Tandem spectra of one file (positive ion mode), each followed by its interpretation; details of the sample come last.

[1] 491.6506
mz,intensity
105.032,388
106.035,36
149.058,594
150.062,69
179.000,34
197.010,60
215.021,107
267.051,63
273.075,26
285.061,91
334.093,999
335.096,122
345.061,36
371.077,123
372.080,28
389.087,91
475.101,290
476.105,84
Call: Unknown. Observed at 361 s.

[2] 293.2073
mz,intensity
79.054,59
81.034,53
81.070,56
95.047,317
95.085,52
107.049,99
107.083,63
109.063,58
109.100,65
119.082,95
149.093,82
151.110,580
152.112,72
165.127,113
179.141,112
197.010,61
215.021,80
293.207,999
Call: Composition C18H29O3+; not identified further. (p = 1.00). Observed at 377 s.
Assigned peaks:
  179.141: C12H19O+
  165.127: C11H17O+
  151.110: C10H15O+
  109.100: C8H13+
  109.063: C7H9O+
  107.049: C7H7O+
  95.085: C7H11+
  95.047: C6H7O+
  81.070: C6H9+
  81.034: C5H5O+
  79.054: C6H7+

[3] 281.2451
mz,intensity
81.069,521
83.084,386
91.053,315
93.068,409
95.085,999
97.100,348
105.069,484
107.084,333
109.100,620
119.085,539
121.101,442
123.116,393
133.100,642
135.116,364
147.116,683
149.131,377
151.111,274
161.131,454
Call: Composition C18H33O2+; not identified further. (p = 1.00). Observed at 414 s.
Assigned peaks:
  151.111: C10H15O+
  149.131: C11H17+
  147.116: C11H15+
  135.116: C10H15+
  133.100: C10H13+
  123.116: C9H15+
  121.101: C9H13+
  119.085: C9H11+
  109.100: C8H13+
  107.084: C8H11+
  105.069: C8H9+
  97.100: C7H13+
  95.085: C7H11+
  91.053: C7H7+
  83.084: C6H11+
  81.069: C6H9+

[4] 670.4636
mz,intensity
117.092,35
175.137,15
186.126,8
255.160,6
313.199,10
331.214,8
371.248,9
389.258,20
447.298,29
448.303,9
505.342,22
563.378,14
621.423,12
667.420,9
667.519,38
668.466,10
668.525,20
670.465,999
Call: No annotation. Observed at 529 s.

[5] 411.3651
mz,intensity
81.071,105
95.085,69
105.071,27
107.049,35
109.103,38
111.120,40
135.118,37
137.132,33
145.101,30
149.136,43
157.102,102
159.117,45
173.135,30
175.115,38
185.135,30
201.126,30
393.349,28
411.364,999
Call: Composition C29H47O+; not identified further. May be an in-source fragment. (p = 1.00). Observed at 611 s.
Assigned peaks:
  411.364: precursor
  393.349: C29H45+ loss of H2O
  201.126: C14H17O+
  159.117: C12H15+
  157.102: C12H13+
  145.101: C11H13+
  137.132: C10H17+
  135.118: C10H15+
  109.103: C8H13+
  107.049: C7H7O+
  105.071: C8H9+
  95.085: C7H11+
  81.071: C6H9+

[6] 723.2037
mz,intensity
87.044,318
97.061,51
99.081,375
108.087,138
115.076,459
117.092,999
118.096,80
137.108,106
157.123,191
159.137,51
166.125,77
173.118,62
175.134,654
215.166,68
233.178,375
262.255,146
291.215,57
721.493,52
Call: Unassigned. Observed at 615 s.

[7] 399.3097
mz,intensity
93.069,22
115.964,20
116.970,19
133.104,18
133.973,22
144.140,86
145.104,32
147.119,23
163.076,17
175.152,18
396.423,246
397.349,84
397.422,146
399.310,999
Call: Unassigned. Observed at 625 s.

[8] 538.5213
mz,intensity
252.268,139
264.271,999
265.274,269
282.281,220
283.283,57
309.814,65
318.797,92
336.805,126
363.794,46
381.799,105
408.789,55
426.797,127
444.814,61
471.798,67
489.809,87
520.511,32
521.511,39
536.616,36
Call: Level 3: Cer 18:1;O2/16:0 | C34H67NO3 | [M+H]+. Observed at 652 s.
Assigned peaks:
  282.281: C18H36NO+
  264.271: C18H34N+
  252.268: C17H34N+

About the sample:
Organism or sample type: Homo sapiens
Acquired on: maXis
Preparation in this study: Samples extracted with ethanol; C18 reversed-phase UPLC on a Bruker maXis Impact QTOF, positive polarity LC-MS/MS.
Sample: clinical group: healthy late preterm infant; method: C18 RP-UPLC maXis Impact positive mode; material: oral cavity swab
Tags: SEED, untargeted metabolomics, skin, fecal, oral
